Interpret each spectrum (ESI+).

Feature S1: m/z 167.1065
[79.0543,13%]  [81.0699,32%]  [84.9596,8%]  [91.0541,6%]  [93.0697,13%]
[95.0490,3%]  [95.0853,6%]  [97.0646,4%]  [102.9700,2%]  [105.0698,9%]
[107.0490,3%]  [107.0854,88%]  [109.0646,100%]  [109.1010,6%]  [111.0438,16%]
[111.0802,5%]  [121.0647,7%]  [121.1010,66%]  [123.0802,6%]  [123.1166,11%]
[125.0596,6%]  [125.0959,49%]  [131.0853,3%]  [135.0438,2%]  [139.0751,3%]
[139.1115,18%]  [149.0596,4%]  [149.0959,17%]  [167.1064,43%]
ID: The ion is C10H15O2+. Confidence 1.00. It comes off at 290 s.
Fragment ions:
  167.1064: C10H15O2+ precursor
  149.0959: C10H13O+ loss of H2O
  139.1115: C9H15O+ loss of CO
  125.0959: C8H13O+ loss of C2H2O
  125.0596: C7H9O2+ loss of C3H6
  123.1166: C9H15+ loss of CO2
  121.0647: C8H9O+ loss of C2H6O
  111.0802: C7H11O+ loss of C3H4O
  111.0438: C6H7O2+ loss of C4H8
  109.1010: C8H13+ loss of C2H2O2
  109.0646: C7H9O+ loss of C3H6O
  107.0854: C8H11+ loss of C2H4O2
  105.0698: C8H9+ loss of C2H6O2
  97.0646: C6H9O+ loss of C4H6O
  95.0853: C7H11+ loss of C3H4O2
  93.0697: C7H9+ loss of C3H6O2
  91.0541: C7H7+ loss of C3H8O2
  81.0699: C6H9+ loss of C4H6O2
  79.0543: C6H7+ loss of C4H8O2

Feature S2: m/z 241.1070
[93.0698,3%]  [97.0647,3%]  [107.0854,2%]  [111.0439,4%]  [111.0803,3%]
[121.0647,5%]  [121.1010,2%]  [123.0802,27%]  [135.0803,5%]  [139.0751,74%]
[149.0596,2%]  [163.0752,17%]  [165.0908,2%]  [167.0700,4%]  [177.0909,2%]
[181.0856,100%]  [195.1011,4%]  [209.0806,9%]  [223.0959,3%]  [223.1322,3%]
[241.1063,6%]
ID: Likely formula C12H16O5 ([M+H]+, ion C12H17O5+). Confidence 0.81. It comes off at 275 s.
Fragment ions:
  241.1063: C12H17O5+ precursor
  209.0806: C11H13O4+ loss of CH4O
  181.0856: C10H13O3+ loss of C2H4O2
  163.0752: C10H11O2+ loss of C2H6O3
  139.0751: C8H11O2+
  135.0803: C9H11O+
  121.0647: C8H9O+
  111.0439: C6H7O2+

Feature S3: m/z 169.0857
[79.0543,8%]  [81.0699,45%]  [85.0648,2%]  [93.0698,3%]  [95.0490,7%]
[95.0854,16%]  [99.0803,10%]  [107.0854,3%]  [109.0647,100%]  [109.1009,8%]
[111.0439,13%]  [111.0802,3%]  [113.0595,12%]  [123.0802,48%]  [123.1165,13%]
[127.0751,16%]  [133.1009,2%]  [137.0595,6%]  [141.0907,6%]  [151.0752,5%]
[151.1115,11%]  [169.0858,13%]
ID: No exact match. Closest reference: Vanylglycol, COc1cc(C(O)CO)ccc1O ([M+H-H2O]+ 167.0703), shifted by +2.0157 (+H2). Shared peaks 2, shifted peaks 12. That gives C9H13O3+. Treat the relationship as a lead only. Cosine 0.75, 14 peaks. It comes off at 285 s.
Fragment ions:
  169.0858: C9H13O3+ precursor
  151.0752: C9H11O2+ loss of H2O
  141.0907: C8H13O2+ loss of CO
  137.0595: C8H9O2+ loss of CH4O
  127.0751: C7H11O2+ loss of C2H2O
  113.0595: C6H9O2+ loss of C3H4O
  111.0802: C7H11O+ loss of C2H2O2
  111.0439: C6H7O2+ loss of C3H6O
  109.0647: C7H9O+ loss of C2H4O2
  107.0854: C8H11+ loss of CH2O3
  99.0803: C6H11O+ loss of C3H2O2
  95.0854: C7H11+ loss of C2H2O3
  95.0490: C6H7O+ loss of C3H6O2
  93.0698: C7H9+ loss of C2H4O3
  81.0699: C6H9+ loss of C3H4O3
  79.0543: C6H7+ loss of C3H6O3

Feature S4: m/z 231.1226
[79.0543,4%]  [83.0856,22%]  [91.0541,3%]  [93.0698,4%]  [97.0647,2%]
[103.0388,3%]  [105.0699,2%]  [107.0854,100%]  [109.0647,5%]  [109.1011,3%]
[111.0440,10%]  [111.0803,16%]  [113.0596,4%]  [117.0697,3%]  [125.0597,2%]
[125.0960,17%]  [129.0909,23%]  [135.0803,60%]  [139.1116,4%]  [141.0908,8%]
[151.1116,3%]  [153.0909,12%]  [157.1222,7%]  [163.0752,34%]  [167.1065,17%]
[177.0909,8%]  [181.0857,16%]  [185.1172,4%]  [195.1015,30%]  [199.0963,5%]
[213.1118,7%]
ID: The ion is C11H19O5+. Confidence 1.00. It comes off at 284 s.
Fragment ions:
  213.1118: C11H17O4+ loss of H2O
  199.0963: C10H15O4+ loss of CH4O
  195.1015: C11H15O3+ loss of 2 H2O
  181.0857: C10H13O3+ loss of CH6O2
  177.0909: C11H13O2+ loss of 3 H2O
  167.1065: C10H15O2+ loss of CH2O2 + H2O
  163.0752: C10H11O2+ loss of CH8O3
  157.1222: C9H17O2+ loss of C2H2O3
  153.0909: C9H13O2+ loss of C2H6O3
  141.0908: C8H13O2+ loss of C3H6O3
  135.0803: C9H11O+ loss of C2H8O4
  129.0909: C7H13O2+
  125.0960: C8H13O+
  113.0596: C6H9O2+
  111.0803: C7H11O+
  111.0440: C6H7O2+
  109.0647: C7H9O+
  107.0854: C8H11+
  93.0698: C7H9+
  83.0856: C6H11+

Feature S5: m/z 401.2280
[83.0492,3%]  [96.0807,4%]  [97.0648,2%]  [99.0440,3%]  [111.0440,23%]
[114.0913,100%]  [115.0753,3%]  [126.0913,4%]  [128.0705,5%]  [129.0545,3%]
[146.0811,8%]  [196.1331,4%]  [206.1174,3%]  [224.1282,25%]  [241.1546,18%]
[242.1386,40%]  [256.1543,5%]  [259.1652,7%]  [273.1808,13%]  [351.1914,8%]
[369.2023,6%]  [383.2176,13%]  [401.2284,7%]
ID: Likely formula C19H32N2O7 ([M+H]+, ion C19H33N2O7+). Confidence 0.86. It comes off at 279 s.
Fragment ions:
  401.2284: C19H33N2O7+ precursor
  383.2176: C19H31N2O6+ loss of H2O
  369.2023: C18H29N2O6+ loss of CH4O
  351.1914: C18H27N2O5+ loss of CH6O2
  273.1808: C13H25N2O4+
  259.1652: C12H23N2O4+
  256.1543: C13H22NO4+
  242.1386: C12H20NO4+
  241.1546: C12H21N2O3+
  224.1282: C12H18NO3+
  196.1331: C11H18NO2+
  146.0811: C6H12NO3+
  128.0705: C6H10NO2+
  114.0913: C6H12NO+
  111.0440: C6H7O2+

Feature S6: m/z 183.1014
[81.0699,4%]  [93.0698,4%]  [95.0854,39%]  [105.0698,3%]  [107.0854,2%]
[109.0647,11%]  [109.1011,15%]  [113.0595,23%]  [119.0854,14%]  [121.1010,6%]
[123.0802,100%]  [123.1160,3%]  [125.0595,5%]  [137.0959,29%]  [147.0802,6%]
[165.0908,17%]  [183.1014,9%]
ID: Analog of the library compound (COc1ccc(OC)c(CCN)c1); mass difference +0.9840, +O -HN. 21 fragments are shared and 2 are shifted. So [M+H]+ of C10H14O3. The scaffold is a hypothesis. It comes off at 286 s.
Fragment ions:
  183.1014: C10H15O3+ precursor
  165.0908: C10H13O2+ loss of H2O
  147.0802: C10H11O+ loss of 2 H2O
  125.0595: C7H9O2+ loss of C3H6O
  119.0854: C9H11+ loss of CH2O2 + H2O
  113.0595: C6H9O2+ loss of C4H6O
  109.1011: C8H13+ loss of C2H2O3
  109.0647: C7H9O+ loss of C3H6O2
  107.0854: C8H11+ loss of C2H4O3
  105.0698: C8H9+ loss of C2H6O3
  95.0854: C7H11+ loss of C3H4O3
  93.0698: C7H9+ loss of C3H6O3
  81.0699: C6H9+

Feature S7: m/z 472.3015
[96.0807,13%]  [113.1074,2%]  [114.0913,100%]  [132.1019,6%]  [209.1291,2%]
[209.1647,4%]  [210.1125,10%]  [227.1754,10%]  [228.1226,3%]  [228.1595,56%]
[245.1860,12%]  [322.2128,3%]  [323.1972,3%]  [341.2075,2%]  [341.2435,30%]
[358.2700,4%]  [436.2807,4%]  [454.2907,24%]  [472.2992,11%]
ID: Likely formula C23H41N3O7 ([M+H]+, ion C23H42N3O7+). Confidence 0.92. It comes off at 280 s.
Fragment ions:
  472.2992: C23H42N3O7+ precursor
  454.2907: C23H40N3O6+ loss of H2O
  358.2700: C18H36N3O4+
  341.2435: C18H33N2O4+
  245.1860: C12H25N2O3+
  228.1595: C12H22NO3+
  227.1754: C12H23N2O2+
  210.1125: C11H16NO3+
  209.1647: C12H21N2O+
  132.1019: C6H14NO2+
  114.0913: C6H12NO+
  96.0807: C6H10N+

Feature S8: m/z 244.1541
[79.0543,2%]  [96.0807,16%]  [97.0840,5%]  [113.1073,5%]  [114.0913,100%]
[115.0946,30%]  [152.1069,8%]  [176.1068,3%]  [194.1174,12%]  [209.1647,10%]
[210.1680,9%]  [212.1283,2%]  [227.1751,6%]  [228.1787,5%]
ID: The ion is C12H22NO4+. Class: Fatty Acyls. Confidence 1.00. It comes off at 285 s.
Fragment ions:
  194.1174: C11H16NO2+ loss of CH6O2
  152.1069: C9H14NO+ loss of C3H8O3
  114.0913: C6H12NO+
  96.0807: C6H10N+

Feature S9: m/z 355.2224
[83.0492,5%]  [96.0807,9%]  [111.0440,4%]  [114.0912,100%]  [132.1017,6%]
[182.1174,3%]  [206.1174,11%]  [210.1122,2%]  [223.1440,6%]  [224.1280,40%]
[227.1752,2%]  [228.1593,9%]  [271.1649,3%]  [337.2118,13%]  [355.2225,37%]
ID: The ion is C18H31N2O5+. Class: Fatty Acyls. Confidence 0.99. It comes off at 289 s.
Fragment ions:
  355.2225: C18H31N2O5+ precursor
  337.2118: C18H29N2O4+ loss of H2O
  228.1593: C12H22NO3+
  224.1280: C12H18NO3+
  223.1440: C12H19N2O2+
  206.1174: C12H16NO2+
  132.1017: C6H14NO2+
  114.0912: C6H12NO+
  111.0440: C6H7O2+
  96.0807: C6H10N+
  83.0492: C5H7O+

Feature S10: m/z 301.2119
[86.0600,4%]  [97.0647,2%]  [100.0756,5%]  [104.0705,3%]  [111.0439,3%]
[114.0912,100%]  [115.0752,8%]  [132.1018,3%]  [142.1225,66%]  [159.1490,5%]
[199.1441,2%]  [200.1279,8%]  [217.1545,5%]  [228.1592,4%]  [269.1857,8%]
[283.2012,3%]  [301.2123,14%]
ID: Likely formula C15H28N2O4 ([M+H]+, ion C15H29N2O4+). Confidence 0.97. It comes off at 288 s.
Fragment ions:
  301.2123: C15H29N2O4+ precursor
  269.1857: C14H25N2O3+ loss of CH4O
  228.1592: C12H22NO3+ loss of C3H7NO
  217.1545: C10H21N2O3+ loss of C5H8O
  200.1279: C10H18NO3+
  159.1490: C8H19N2O+
  142.1225: C8H16NO+
  115.0752: C6H11O2+
  114.0912: C6H12NO+
  100.0756: C5H10NO+

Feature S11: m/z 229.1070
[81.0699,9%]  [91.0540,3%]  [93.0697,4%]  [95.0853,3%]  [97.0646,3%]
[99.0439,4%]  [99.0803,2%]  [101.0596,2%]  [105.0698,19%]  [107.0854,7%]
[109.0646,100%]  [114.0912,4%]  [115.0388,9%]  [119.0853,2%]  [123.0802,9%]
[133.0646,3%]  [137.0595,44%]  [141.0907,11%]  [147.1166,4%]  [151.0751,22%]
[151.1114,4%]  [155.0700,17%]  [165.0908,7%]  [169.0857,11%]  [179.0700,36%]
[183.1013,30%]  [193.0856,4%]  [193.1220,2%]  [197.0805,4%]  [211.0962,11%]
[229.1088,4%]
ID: Likely formula C11H16O5 ([M+H]+, ion C11H17O5+). Confidence 0.90. It comes off at 277 s.
Fragment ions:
  229.1088: C11H17O5+ precursor
  211.0962: C11H15O4+ loss of H2O
  197.0805: C10H13O4+ loss of CH4O
  183.1013: C10H15O3+ loss of CH2O2
  179.0700: C10H11O3+ loss of CH6O2
  169.0857: C9H13O3+ loss of C2H4O2
  165.0908: C10H13O2+ loss of CH2O2 + H2O
  155.0700: C8H11O3+ loss of C3H6O2
  151.0751: C9H11O2+ loss of C2H6O3
  141.0907: C8H13O2+ loss of C3H4O3
  137.0595: C8H9O2+ loss of C3H8O3
  115.0388: C5H7O3+
  109.0646: C7H9O+
  107.0854: C8H11+
  105.0698: C8H9+
  93.0697: C7H9+
  81.0699: C6H9+

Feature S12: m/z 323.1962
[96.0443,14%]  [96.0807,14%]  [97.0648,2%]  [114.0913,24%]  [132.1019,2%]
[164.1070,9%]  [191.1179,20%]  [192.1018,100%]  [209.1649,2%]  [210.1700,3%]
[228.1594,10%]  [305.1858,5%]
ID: Likely formula C17H26N2O4 ([M+H]+, ion C17H27N2O4+). Confidence 0.86. It comes off at 282 s.
Fragment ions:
  305.1858: C17H25N2O3+ loss of H2O
  228.1594: C12H22NO3+ loss of C5H5NO
  192.1018: C11H14NO2+
  191.1179: C11H15N2O+
  164.1070: C10H14NO+
  114.0913: C6H12NO+
  96.0807: C6H10N+
  96.0443: C5H6NO+

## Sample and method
Source given for the study: environmental samples
Instrument: Q Exactive
Method: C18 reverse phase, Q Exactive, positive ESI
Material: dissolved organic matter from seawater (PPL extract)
Extract: solid phase extraction (PPL), methanol
Dataset: Lab ETNP 2017 and 2018
MassIVE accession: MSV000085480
